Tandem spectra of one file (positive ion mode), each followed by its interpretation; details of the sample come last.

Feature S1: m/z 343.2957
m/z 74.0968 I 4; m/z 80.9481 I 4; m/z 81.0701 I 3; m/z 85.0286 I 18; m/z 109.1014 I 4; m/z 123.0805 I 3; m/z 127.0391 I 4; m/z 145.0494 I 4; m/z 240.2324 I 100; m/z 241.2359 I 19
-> Ion formula C19H39N2O3+; adduct and structure open. Likely class: Carboxylic acids and derivatives. Retention time: 243 s.
Fragment ions: m/z 74.0968 C4H12N+ | m/z 85.0286 C4H5O2+ | m/z 240.2324 C15H30NO+

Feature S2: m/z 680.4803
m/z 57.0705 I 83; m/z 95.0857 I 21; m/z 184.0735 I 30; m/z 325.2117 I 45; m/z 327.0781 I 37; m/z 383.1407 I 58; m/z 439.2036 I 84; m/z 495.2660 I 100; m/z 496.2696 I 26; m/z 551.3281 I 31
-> Ion formula C42H67NO4P+; adduct and structure open. Likely class: Organic phosphoric acids and derivatives. Retention time: 389 s.
Fragment ions: m/z 57.0705 C4H9+ | m/z 95.0857 C7H11+ | m/z 184.0735 C5H15NO4P+ | m/z 327.0781 C18H16O4P+ | m/z 383.1407 C22H24O4P+ | m/z 439.2036 C26H32O4P+ | m/z 495.2660 C30H40O4P+ | m/z 551.3281 C34H48O4P+

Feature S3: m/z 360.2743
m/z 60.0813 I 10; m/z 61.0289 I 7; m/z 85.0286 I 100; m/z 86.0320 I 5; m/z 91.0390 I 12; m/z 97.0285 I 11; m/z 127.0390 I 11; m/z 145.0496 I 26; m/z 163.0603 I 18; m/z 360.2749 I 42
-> Fragments are those of a acylcarnitine. Mass fits CAR 12:0;O, C19H37NO5, as [M+H]+. Retention time: 229 s.
Fragment ions: m/z 60.0813 C3H10N+ | m/z 61.0289 C2H5O2+ | m/z 85.0286 C4H5O2+ | m/z 91.0390 C3H7O3+ | m/z 97.0285 C5H5O2+ | m/z 127.0390 C6H7O3+ | m/z 145.0496 C6H9O4+ | m/z 163.0603 C6H11O5+ | m/z 360.2749 C19H38NO5+ precursor

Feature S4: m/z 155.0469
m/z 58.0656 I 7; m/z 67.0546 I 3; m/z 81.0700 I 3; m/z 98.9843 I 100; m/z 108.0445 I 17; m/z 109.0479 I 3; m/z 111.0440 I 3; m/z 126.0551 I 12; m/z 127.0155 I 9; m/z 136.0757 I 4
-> Ion formula C4H12O4P+; adduct and structure open. Possibly formed in the source. Retention time: 161 s.
Fragment ions: m/z 98.9843 H4O4P+ | m/z 127.0155 C2H8O4P+

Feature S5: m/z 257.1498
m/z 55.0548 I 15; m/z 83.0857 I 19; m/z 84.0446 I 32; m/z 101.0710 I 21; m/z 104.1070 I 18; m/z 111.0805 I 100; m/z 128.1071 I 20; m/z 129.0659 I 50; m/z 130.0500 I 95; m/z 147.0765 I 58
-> Ion formula C12H21N2O4+; adduct and structure open. Likely class: Carboxylic acids and derivatives. Retention time: 74 s.
Fragment ions: m/z 55.0548 C4H7+ | m/z 83.0857 C6H11+ | m/z 84.0446 C4H6NO+ | m/z 101.0710 C4H9N2O+ | m/z 104.1070 C5H14NO+ | m/z 111.0805 C7H11O+ | m/z 128.1071 C7H14NO+ | m/z 129.0659 C5H9N2O2+ | m/z 130.0500 C5H8NO3+ | m/z 147.0765 C5H11N2O3+

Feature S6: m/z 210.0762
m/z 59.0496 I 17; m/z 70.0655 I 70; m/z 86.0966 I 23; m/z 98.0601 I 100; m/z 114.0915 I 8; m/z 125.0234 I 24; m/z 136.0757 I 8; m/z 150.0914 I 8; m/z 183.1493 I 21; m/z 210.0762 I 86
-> Likely formula C10H11NO4 ([M+H]+, ion C10H12NO4+). Retention time: 82 s.
Fragment ions: m/z 59.0496 C3H7O+ | m/z 70.0655 C4H8N+ | m/z 98.0601 C5H8NO+ | m/z 125.0234 C6H5O3+ | m/z 136.0757 C8H10NO+ | m/z 210.0762 C10H12NO4+ precursor
Possible structures for C10H11NO4 [M+H]+ (probability): O=C1CCCN1Cc1cc(=O)c(O)co1 (in silico): 0.10 | 5-[(2-oxopyrrolidin-1-yl)methyl]furan-2-carboxylic acid, O=C(O)c1ccc(CN2CCCC2=O)o1: 0.08 | something else: 0.82

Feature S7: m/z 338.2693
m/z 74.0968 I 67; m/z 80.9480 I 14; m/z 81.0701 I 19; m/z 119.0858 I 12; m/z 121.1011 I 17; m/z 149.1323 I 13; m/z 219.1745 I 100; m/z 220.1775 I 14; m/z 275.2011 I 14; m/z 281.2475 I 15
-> Ion formula C20H36NO3+; adduct and structure open. Retention time: 307 s.
Fragment ions: m/z 81.0701 C6H9+ | m/z 119.0858 C9H11+ | m/z 121.1011 C9H13+ | m/z 149.1323 C11H17+ | m/z 219.1745 C15H23O+ | m/z 275.2011 C18H27O2+ | m/z 281.2475 C18H33O2+

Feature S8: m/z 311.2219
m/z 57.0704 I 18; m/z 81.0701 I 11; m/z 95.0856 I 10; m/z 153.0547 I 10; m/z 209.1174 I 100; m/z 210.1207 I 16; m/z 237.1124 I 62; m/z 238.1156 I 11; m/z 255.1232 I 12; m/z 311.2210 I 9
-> Ion formula C18H31O4+; adduct and structure open. Retention time: 261 s.
Fragment ions: m/z 57.0704 C4H9+ | m/z 81.0701 C6H9+ | m/z 95.0856 C7H11+ | m/z 153.0547 C8H9O3+ | m/z 209.1174 C12H17O3+ | m/z 311.2210 C18H31O4+ precursor

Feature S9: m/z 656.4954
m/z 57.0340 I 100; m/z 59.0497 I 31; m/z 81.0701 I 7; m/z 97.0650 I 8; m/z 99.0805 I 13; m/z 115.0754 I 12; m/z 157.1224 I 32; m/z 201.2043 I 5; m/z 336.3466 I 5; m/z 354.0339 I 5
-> Likely formula C33H66O11 ([M+NH4]+, ion C33H70NO11+). Likely class: Organooxygen compounds. Retention time: 323 s.
Fragment ions: m/z 57.0340 C3H5O+ | m/z 59.0497 C3H7O+ | m/z 81.0701 C6H9+ | m/z 97.0650 C6H9O+ | m/z 99.0805 C6H11O+ | m/z 115.0754 C6H11O2+ | m/z 157.1224 C9H17O2+
Possible structures for C33H66O11 [M+NH4]+ (probability): C=CCOCC(C)OCC(C)OCC(C)OCC(C)OCC(C)OCC(C)OCC(C)OCC(C)OCC(C)OCC(C)O (in silico): 0.10 | C=CCOC(C)COC(C)COC(C)COC(C)COC(C)COC(C)COC(C)COC(C)COC(C)COC(C)CO (in silico): 0.08 | CCC(C)(C)C(=O)OCC(C)OCC(C)OCC(C)OCC(C)OCC(C)OCC(C)OCC(C)OCC(C)OCC(C)O: 0.03 | C=CCOCCCOCCCOCCCOCCCOCCCOCCCOCCCOCCCOCCCOCC(C)O: 0.03 | something else: 0.76

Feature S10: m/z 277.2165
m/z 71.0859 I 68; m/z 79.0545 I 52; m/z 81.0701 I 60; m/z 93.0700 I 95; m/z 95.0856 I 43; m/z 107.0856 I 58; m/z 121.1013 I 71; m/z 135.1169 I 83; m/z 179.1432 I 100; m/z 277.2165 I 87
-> Ion formula C18H29O2+; adduct and structure open. Retention time: 321 s.
Fragment ions: m/z 71.0859 C5H11+ | m/z 79.0545 C6H7+ | m/z 81.0701 C6H9+ | m/z 93.0700 C7H9+ | m/z 95.0856 C7H11+ | m/z 107.0856 C8H11+ | m/z 121.1013 C9H13+ | m/z 135.1169 C10H15+ | m/z 179.1432 C12H19O+ | m/z 277.2165 C18H29O2+ precursor

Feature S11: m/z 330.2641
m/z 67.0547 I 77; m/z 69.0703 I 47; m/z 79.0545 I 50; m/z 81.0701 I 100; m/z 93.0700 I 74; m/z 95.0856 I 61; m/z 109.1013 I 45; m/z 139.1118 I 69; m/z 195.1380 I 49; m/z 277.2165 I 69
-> Likely formula C18H32O4 ([M+NH4]+, ion C18H36NO4+). Retention time: 279 s.
Fragment ions: m/z 67.0547 C5H7+ | m/z 69.0703 C5H9+ | m/z 79.0545 C6H7+ | m/z 81.0701 C6H9+ | m/z 93.0700 C7H9+ | m/z 95.0856 C7H11+ | m/z 109.1013 C8H13+ | m/z 139.1118 C9H15O+ | m/z 277.2165 C18H29O2+

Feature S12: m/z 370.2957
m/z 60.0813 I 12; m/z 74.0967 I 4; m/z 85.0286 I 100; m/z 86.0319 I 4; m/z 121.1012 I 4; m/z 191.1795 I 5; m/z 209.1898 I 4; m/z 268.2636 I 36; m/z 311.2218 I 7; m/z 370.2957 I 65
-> [M+H]+ of CAR 14:1, C21H39NO4 (rule-based lipid annotation). The chain is known only by its carbons and double bonds. Retention time: 273 s.
Fragment ions: m/z 60.0813 C3H10N+ | m/z 74.0967 C4H12N+ | m/z 85.0286 C4H5O2+ | m/z 191.1795 C14H23+ | m/z 268.2636 C17H34NO+ | m/z 311.2218 C18H31O4+ | m/z 370.2957 C21H40NO4+ precursor

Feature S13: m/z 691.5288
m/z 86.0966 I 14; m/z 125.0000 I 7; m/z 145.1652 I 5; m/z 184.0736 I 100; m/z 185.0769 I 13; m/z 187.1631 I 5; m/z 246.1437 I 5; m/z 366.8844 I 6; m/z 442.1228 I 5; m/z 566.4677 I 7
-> Unknown. Retention time: 379 s.

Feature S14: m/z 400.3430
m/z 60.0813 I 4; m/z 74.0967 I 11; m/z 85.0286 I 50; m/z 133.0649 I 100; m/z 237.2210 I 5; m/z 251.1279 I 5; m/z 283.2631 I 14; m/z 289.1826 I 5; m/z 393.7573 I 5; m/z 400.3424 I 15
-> Ion formula C23H46NO4+; adduct and structure open. Likely class: Fatty Acyls. Retention time: 316 s.
Fragment ions: m/z 60.0813 C3H10N+ | m/z 74.0967 C4H12N+ | m/z 85.0286 C4H5O2+ | m/z 133.0649 C9H9O+ | m/z 237.2210 C16H29O+ | m/z 283.2631 C18H35O2+ | m/z 400.3424 C23H46NO4+ precursor

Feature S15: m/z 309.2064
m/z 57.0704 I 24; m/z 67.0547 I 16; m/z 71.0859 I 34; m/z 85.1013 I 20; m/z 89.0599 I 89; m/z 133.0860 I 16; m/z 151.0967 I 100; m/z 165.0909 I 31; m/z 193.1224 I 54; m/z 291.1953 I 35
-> Ion formula C18H29O4+; adduct and structure open. Retention time: 310 s.
Fragment ions: m/z 57.0704 C4H9+ | m/z 67.0547 C5H7+ | m/z 71.0859 C5H11+ | m/z 85.1013 C6H13+ | m/z 151.0967 C6H15O4+ | m/z 165.0909 C10H13O2+ | m/z 193.1224 C12H17O2+ | m/z 291.1953 C18H27O3+

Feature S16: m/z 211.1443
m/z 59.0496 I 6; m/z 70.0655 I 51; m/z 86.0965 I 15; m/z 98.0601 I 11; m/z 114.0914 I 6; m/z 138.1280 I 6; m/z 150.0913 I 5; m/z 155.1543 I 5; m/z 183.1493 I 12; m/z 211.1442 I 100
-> Level 3: C11H18N2O2 | [M+H]+ | Cyclo(proline-leucine) or isomer | CC(C)CC1NC(=O)C2CCCN2C1=O. Belongs to Organic acids and derivatives / Carboxylic acids and derivatives. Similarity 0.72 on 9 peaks. Retention time: 84 s.
Fragment ions: m/z 70.0655 C4H8N+ | m/z 86.0965 C5H12N+ | m/z 98.0601 C5H8NO+ | m/z 114.0914 C6H12NO+ | m/z 138.1280 C9H16N+ | m/z 155.1543 C9H19N2+ | m/z 183.1493 C10H19N2O+ | m/z 211.1442 C11H19N2O2+ precursor

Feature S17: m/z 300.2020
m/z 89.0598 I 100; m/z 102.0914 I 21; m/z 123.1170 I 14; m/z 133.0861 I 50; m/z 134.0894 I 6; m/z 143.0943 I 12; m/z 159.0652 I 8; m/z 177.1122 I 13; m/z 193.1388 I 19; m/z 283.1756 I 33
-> Ion formula C12H30NO7+; adduct and structure open. Likely class: Organooxygen compounds. Retention time: 81 s.
Fragment ions: m/z 89.0598 C4H9O2+ | m/z 123.1170 C9H15+ | m/z 133.0861 C6H13O3+ | m/z 159.0652 C7H11O4+ | m/z 283.1756 C12H27O7+

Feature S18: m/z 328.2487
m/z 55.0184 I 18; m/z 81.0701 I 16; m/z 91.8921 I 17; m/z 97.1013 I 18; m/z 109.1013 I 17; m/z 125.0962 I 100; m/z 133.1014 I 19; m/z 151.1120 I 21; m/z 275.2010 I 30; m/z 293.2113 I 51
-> Likely formula C18H30O4 ([M+NH4]+, ion C18H34NO4+). Retention time: 308 s.
Fragment ions: m/z 55.0184 C3H3O+ | m/z 81.0701 C6H9+ | m/z 97.1013 C7H13+ | m/z 109.1013 C8H13+ | m/z 125.0962 C8H13O+ | m/z 133.1014 C10H13+ | m/z 151.1120 C10H15O+ | m/z 275.2010 C18H27O2+ | m/z 293.2113 C18H29O3+

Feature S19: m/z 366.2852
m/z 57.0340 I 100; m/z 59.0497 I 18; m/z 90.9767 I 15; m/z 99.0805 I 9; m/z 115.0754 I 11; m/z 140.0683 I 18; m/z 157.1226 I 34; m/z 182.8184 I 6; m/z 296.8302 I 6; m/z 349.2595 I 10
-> Likely formula C18H36O6 ([M+NH4]+, ion C18H40NO6+). Retention time: 240 s.
Fragment ions: m/z 57.0340 C3H5O+ | m/z 59.0497 C3H7O+ | m/z 99.0805 C6H11O+ | m/z 115.0754 C6H11O2+ | m/z 157.1226 C9H17O2+ | m/z 349.2595 C18H37O6+
Possible structures for C18H36O6 [M+NH4]+ (probability): C=CCOCC(C)OCC(C)OCC(C)OCC(C)OCC(C)O: 0.24 | C=CCOC(C)COC(C)COC(C)COC(C)COC(C)CO: 0.20 | CC1COC(C)COC(C)COC(C)COC(C)COC(C)CO1: 0.06 | C=CCOCCCOCCCOCCCOCCCOCC(C)O: 0.03 | something else: 0.47

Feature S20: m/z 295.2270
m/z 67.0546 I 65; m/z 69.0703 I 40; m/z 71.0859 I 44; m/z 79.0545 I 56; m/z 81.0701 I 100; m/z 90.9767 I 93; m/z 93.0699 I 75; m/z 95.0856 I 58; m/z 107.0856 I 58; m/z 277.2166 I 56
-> Ion formula C18H31O3+; adduct and structure open. Retention time: 278 s.
Fragment ions: m/z 67.0546 C5H7+ | m/z 69.0703 C5H9+ | m/z 71.0859 C5H11+ | m/z 79.0545 C6H7+ | m/z 81.0701 C6H9+ | m/z 93.0699 C7H9+ | m/z 95.0856 C7H11+ | m/z 107.0856 C8H11+ | m/z 277.2166 C18H29O2+

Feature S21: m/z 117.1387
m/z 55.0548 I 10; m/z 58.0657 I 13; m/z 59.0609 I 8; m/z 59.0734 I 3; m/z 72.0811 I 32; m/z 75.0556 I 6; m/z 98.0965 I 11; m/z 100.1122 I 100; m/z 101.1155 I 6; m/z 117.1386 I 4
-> Likely formula C6H16N2 ([M+H]+, ion C6H17N2+). Likely class: Organonitrogen compounds. Retention time: 451 s.
Fragment ions: m/z 55.0548 C4H7+ | m/z 58.0657 C3H8N+ | m/z 59.0609 C2H7N2+ | m/z 72.0811 C4H10N+ | m/z 100.1122 C6H14N+ | m/z 117.1386 C6H17N2+ precursor

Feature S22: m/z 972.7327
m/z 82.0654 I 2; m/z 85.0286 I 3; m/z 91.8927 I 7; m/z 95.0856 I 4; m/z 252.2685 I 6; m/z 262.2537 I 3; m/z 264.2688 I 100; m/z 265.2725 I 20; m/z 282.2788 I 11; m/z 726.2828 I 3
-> Lipid Hex2Cer 42:2;O2 (C54H101NO13, [M+H]+); chains and positions are not fixed. Retention time: 487 s.
Fragment ions: m/z 252.2685 C17H34N+ | m/z 264.2688 C18H34N+ | m/z 282.2788 C18H36NO+

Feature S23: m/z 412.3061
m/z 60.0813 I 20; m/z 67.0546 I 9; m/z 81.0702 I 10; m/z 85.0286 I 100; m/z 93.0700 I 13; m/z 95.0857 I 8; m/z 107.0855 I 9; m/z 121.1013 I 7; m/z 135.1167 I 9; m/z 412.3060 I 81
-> Level 3: CAR 16:2;O | C23H41NO5 | [M+H]+. The places of the oxygens and of any double bond are not determined. Retention time: 232 s.
Fragment ions: m/z 60.0813 C3H10N+ | m/z 67.0546 C5H7+ | m/z 81.0702 C6H9+ | m/z 85.0286 C4H5O2+ | m/z 93.0700 C7H9+ | m/z 95.0857 C7H11+ | m/z 107.0855 C8H11+ | m/z 121.1013 C9H13+ | m/z 135.1167 C10H15+ | m/z 412.3060 C23H42NO5+ precursor

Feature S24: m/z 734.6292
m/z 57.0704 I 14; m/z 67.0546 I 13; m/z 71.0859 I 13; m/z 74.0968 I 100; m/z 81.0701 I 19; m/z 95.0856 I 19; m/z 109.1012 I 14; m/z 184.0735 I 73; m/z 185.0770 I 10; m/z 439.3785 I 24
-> Formula only (level 4): ion C45H84NO6+; adduct uncertain. Retention time: 434 s.
Fragment ions: m/z 57.0704 C4H9+ | m/z 67.0546 C5H7+ | m/z 71.0859 C5H11+ | m/z 81.0701 C6H9+ | m/z 95.0856 C7H11+ | m/z 109.1012 C8H13+ | m/z 184.0735 C9H12O4+• | m/z 439.3785 C27H51O4+

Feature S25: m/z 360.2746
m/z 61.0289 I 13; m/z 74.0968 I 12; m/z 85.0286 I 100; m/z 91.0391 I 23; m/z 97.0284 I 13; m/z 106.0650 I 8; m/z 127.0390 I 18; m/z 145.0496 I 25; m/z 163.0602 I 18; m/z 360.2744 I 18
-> Lipid: CAR 12:0;O (C19H37NO5, [M+H]+). Only the carbons, unsaturation and extra oxygens of the chain are known. Retention time: 201 s.
Fragment ions: m/z 61.0289 C2H5O2+ | m/z 74.0968 C4H12N+ | m/z 85.0286 C4H5O2+ | m/z 91.0391 C3H7O3+ | m/z 97.0284 C5H5O2+ | m/z 106.0650 C7H8N+ | m/z 127.0390 C6H7O3+ | m/z 145.0496 C6H9O4+ | m/z 163.0602 C6H11O5+ | m/z 360.2744 C19H38NO5+ precursor

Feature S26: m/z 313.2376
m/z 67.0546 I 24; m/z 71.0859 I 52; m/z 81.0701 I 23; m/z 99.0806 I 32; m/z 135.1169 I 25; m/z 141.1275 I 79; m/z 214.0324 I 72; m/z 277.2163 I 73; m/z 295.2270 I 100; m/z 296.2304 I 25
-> Ion formula C18H33O4+; adduct and structure open. Retention time: 242 s.
Fragment ions: m/z 67.0546 C5H7+ | m/z 71.0859 C5H11+ | m/z 81.0701 C6H9+ | m/z 99.0806 C6H11O+ | m/z 135.1169 C10H15+ | m/z 141.1275 C9H17O+ | m/z 277.2163 C18H29O2+ | m/z 295.2270 C18H31O3+

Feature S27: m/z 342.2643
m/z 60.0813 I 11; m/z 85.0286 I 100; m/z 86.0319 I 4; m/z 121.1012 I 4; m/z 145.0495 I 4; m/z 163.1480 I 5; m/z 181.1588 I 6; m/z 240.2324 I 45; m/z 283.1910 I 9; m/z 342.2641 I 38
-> Level 3: CAR 12:1 | C19H35NO4 | [M+H]+. Retention time: 245 s.
Fragment ions: m/z 60.0813 C3H10N+ | m/z 85.0286 C4H5O2+ | m/z 145.0495 C6H9O4+ | m/z 163.1480 C12H19+ | m/z 181.1588 C12H21O+ | m/z 240.2324 C15H30NO+ | m/z 283.1910 C16H27O4+ | m/z 342.2641 C19H36NO4+ precursor

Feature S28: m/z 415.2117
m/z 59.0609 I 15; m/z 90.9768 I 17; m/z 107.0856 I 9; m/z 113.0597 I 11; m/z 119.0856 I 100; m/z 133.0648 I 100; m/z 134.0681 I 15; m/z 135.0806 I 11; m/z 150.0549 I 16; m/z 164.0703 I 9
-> Likely formula C24H30O6 ([M+H]+, ion C24H31O6+). Retention time: 298 s.
Fragment ions: m/z 107.0856 C8H11+ | m/z 113.0597 C6H9O2+ | m/z 119.0856 C9H11+ | m/z 133.0648 C9H9O+ | m/z 135.0806 C9H11O+
Possible structures for C24H30O6 [M+H]+ (probability): Dimethyldibenzylidene sorbitol, Cc1ccc(C2OC3COC(c4ccc(C)c(C)c4)OC3C(C(O)CO)O2)cc1C: 0.17 | Cc1ccc(C2OCC(C3OC(c4ccc(C)c(C)c4)OC3C(O)CO)O2)cc1C: 0.05 | CCc1ccc(C2OC3COC(c4ccc(CC)cc4)OC3C(C(O)CO)O2)cc1: 0.04 | Cc1cc(C)cc(C2OC3COC(c4cc(C)cc(C)c4)OC3C(C(O)CO)O2)c1: 0.04 | Cc1ccc(C2OC3COC(c4ccc(C)cc4C)OC3C(C(O)CO)O2)c(C)c1: 0.03 | something else: 0.67

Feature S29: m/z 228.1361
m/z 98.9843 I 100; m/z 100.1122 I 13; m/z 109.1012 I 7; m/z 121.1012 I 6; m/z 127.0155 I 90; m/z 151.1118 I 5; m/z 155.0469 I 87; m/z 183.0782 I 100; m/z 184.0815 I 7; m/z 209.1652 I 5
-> Likely formula C8H19O4P ([M+NH4]+, ion C8H23NO4P+). Likely class: Organic phosphoric acids and derivatives. Retention time: 161 s.
Fragment ions: m/z 98.9843 H4O4P+ | m/z 109.1012 C8H13+ | m/z 127.0155 C2H8O4P+ | m/z 155.0469 C4H12O4P+ | m/z 183.0782 C6H16O4P+
Possible structures for C8H19O4P [M+NH4]+ (probability): butyl diethyl phosphate, CCCCOP(=O)(OCC)OCC: 0.40 | diethyl 2-methylpropyl phosphate, CCOP(=O)(OCC)OCC(C)C: 0.03 | something else: 0.57

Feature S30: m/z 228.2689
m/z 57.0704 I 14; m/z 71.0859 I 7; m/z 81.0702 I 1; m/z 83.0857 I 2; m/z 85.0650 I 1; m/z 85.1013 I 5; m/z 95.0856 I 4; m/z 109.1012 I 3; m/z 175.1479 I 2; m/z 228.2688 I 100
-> Ion formula C15H34N+; adduct and structure open. Retention time: 280 s.
Fragment ions: m/z 57.0704 C4H9+ | m/z 71.0859 C5H11+ | m/z 83.0857 C6H11+ | m/z 85.1013 C6H13+ | m/z 228.2688 C15H34N+ precursor

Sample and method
Species: Homo sapiens
Instrument: Q Exactive
Sample: material: human milk
